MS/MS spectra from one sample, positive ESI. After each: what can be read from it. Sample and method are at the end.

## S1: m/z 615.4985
LARGE, 10-100% at m/z 81.070 [C6H9+] 93.070 [C7H9+] 95.086 [C7H11+] 107.086 [C8H11+] 109.101 [C8H13+] 119.086 [C9H11+] 121.101 597.488 [C39H65O4+ (H2O lost)] 615.499 [C39H67O5+ (precursor)].
SMALL, 0-10% at m/z 71.049 [C4H7O+] 79.054 [C6H7+] 83.086 [C6H11+] 91.054 [C7H7+] 97.001 97.101 [C7H13+] 105.070 [C8H9+] 109.094 131.086 [C10H11+] 133.101 135.117 145.102 [C11H13+] 147.117 [C11H15+] 159.118 [C12H15+] 161.132 [C12H17+] 175.148 [C13H19+] 187.148 [C14H19+] 201.164 [C15H21+] 361.333 523.449 [C36H59O2+ (C3H8O3 lost)].
Annotation: Likely formula C39H66O5 ([M+H]+, ion C39H67O5+). Class: Glycerolipids. Elutes at 897 s.

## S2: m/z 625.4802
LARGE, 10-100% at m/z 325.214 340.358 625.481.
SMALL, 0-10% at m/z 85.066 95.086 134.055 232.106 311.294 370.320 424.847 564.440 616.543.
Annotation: Unassigned. Elutes at 889 s.

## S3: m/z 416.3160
LARGE, 10-100% at m/z 76.040 [C2H6NO2+] 81.070 [C6H9+] 91.054 [C7H7+] 93.070 [C7H9+] 95.086 [C7H11+] 105.070 [C8H9+] 107.086 [C8H11+] 109.101 [C8H13+] 119.086 [C9H11+] 120.089 121.101 135.117 147.117 [C11H15+] 149.132 [C11H17+] 159.117 [C12H15+] 323.274 [C24H35+ (C2H7NO3 lost)] 341.284 [C24H37O+ (C2H5NO2 lost)] 416.315 [C26H42NO3+ (precursor)].
SMALL, 0-10% at m/z 79.054 [C6H7+] 85.065 [C5H9O+] 133.101 145.101 [C11H13+] 151.075 [C9H11O2+] 158.081 [C7H12NO3+] 161.133 [C12H17+] 163.149 [C12H19+] 173.133 [C13H17+] 177.128 [C12H17O+] 187.148 [C14H19+] 189.163 [C14H21+] 201.164 [C15H21+] 213.164 [C16H21+] 217.195 [C16H25+] 227.179 [C17H23+].
Annotation: Glycolithocholic acid, CC(CCC(=O)NCC(=O)O)C1CCC2C3CCC4CC(O)CCC4(C)C3CCC12C or a close isomer (C26H43NO4, [M+H-H2O]+). Class: Steroids and steroid derivatives. Elutes at 898 s.
Chance of each structure for C26H43NO4 [M+H-H2O]+: Glycolithocholic acid, CC(CCC(=O)NCC(=O)O)C1CCC2C3CCC4CC(O)CCC4(C)C3CCC12C 0.41; not listed 0.59

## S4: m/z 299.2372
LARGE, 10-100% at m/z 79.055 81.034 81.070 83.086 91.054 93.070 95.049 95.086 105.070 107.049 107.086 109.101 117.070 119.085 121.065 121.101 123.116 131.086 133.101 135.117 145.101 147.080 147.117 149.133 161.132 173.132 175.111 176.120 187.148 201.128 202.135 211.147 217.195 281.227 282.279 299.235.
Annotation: Not annotated. Elutes at 906 s.

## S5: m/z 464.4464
LARGE, 10-100% at m/z 82.065 [C5H8N+] 208.206 [C14H26N+] 226.217 [C14H28NO+] 264.269 [C18H34N+].
SMALL, 0-10% at m/z 196.206 [C13H26N+] 236.237 [C16H30N+] 464.445 [C30H58NO2+ (precursor)].
Annotation: Likely formula C30H59NO3 ([M+H-H2O]+, ion C30H58NO2+). Class: Sphingolipids. Elutes at 872 s.

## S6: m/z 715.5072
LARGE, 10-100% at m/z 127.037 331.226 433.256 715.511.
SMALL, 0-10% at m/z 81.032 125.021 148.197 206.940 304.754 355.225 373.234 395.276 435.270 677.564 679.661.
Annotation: Unassigned. Elutes at 868 s.

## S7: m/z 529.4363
LARGE, 10-100% at m/z 80.050 [C5H6N+] 95.085 [C7H11+] 134.096 [C9H12N+] 136.112 [C9H14N+] 356.331 [C25H42N+] 370.346 [C26H44N+] 469.414 [C31H53N2O+ (C2H4O2 lost)] 529.438 [C33H57N2O3+ (precursor)].
SMALL, 0-10% at m/z 81.070 [C6H9+] 83.086 [C6H11+] 94.065 [C6H8N+] 122.121 124.076 [C7H10NO+] 148.112 [C10H14N+] 150.127 [C10H16N+] 158.178 169.838 190.159 [C13H20N+] 210.115 248.759 276.061 338.272.
Annotation: The ion is C33H57N2O3+. Class: Carboxylic acids and derivatives. Elutes at 870 s.

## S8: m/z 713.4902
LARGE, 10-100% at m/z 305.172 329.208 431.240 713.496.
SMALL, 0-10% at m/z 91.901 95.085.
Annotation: Not annotated. Elutes at 886 s.

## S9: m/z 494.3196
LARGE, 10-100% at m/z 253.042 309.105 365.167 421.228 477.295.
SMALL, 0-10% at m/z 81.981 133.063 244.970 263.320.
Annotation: Unknown. Elutes at 880 s.

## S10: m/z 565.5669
LARGE, 10-100% at m/z 281.295 [C18H37N2+] 282.279 [C18H36NO+] 299.306 [C18H39N2O+] 309.326 [C20H41N2+] 310.310 [C20H40NO+] 327.337 [C20H43N2O+] 565.567 [C36H73N2O2+ (precursor)].
Annotation: The ion is C36H73N2O2+. Class: Fatty Acyls. Elutes at 902 s.

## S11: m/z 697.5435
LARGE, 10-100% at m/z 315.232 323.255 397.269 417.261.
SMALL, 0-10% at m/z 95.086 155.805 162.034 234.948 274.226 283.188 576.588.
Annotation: Unassigned. Elutes at 877 s.

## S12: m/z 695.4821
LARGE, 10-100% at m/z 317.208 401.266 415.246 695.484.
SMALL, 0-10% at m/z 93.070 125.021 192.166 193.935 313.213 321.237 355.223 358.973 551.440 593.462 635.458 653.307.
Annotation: Unassigned. Elutes at 876 s.

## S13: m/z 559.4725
LARGE, 10-100% at m/z 79.054 [C6H7+] 81.070 [C6H9+] 93.070 [C7H9+] 95.086 [C7H11+] 107.086 [C8H11+] 109.101 [C8H13+] 121.101 123.117 137.133 [C10H17+] 279.232 [C18H31O2+] 559.465 [C36H63O4+ (precursor)].
SMALL, 0-10% at m/z 83.086 [C6H11+] 91.054 [C7H7+] 97.101 [C7H13+] 105.070 [C8H9+] 119.085 [C9H11+] 131.085 [C10H11+] 133.101 135.117 145.101 [C11H13+] 147.117 [C11H15+] 149.096 [C10H13O+] 149.133 [C11H17+] 151.148 [C11H19+] 159.117 [C12H15+] 173.132 [C13H17+] 187.148 [C14H19+] 261.221 [C18H29O+].
Annotation: Ion formula probably C36H63O4+. Elutes at 874 s.

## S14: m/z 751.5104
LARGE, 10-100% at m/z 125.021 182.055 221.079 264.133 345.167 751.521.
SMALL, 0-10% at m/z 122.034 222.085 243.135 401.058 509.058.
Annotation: Unassigned. Elutes at 868 s.

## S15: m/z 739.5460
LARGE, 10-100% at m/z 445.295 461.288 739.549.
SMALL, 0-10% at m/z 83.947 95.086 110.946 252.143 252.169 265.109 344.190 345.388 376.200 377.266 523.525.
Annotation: Not annotated. Elutes at 885 s.

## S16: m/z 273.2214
LARGE, 10-100% at m/z 79.054 [C6H7+] 81.034 [C5H5O+] 81.070 [C6H9+] 95.049 [C6H7O+] 95.086 [C7H11+] 107.049 [C7H7O+] 109.101 [C8H13+] 121.101 273.221 [C19H29O+ (precursor)].
SMALL, 0-10% at m/z 80.046 83.049 [C5H7O+] 83.086 [C6H11+] 91.054 [C7H7+] 93.070 [C7H9+] 97.101 [C7H13+] 105.070 [C8H9+] 107.085 [C8H11+] 117.070 [C9H9+] 119.086 [C9H11+] 121.064 [C8H9O+] 123.117 129.070 [C10H9+] 131.085 [C10H11+] 133.101 135.117 145.101 [C11H13+] 149.132 [C11H17+] 159.117 [C12H15+] 161.132 [C12H17+] 255.211 [C19H27+ (H2O lost)].
Annotation: The ion is C19H29O+. Elutes at 879 s.

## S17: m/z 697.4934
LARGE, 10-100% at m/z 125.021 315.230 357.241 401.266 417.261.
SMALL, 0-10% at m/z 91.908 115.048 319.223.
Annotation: No annotation. Elutes at 869 s.

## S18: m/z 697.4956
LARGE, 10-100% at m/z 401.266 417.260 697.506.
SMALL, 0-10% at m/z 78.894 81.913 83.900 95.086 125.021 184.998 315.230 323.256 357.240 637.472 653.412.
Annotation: No annotation. Elutes at 868 s.

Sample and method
The study covers: Homo sapiens, Solanum lycopersicum
MS platform: Q Exactive
Study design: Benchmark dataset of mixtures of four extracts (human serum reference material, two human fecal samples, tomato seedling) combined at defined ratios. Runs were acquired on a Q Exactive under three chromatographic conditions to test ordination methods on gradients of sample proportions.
Extract: 70/30 methanol/water, SPE
Material: human fecal extract
Method: C18 chromatography, positive mode, Q Exactive
Group: mixture percent fecal 1_fecal 2_tomato_serum: 100_0_0_0
Dataset: Gradient benchmark dataset for ordination methods (q-Orbitrap data only)
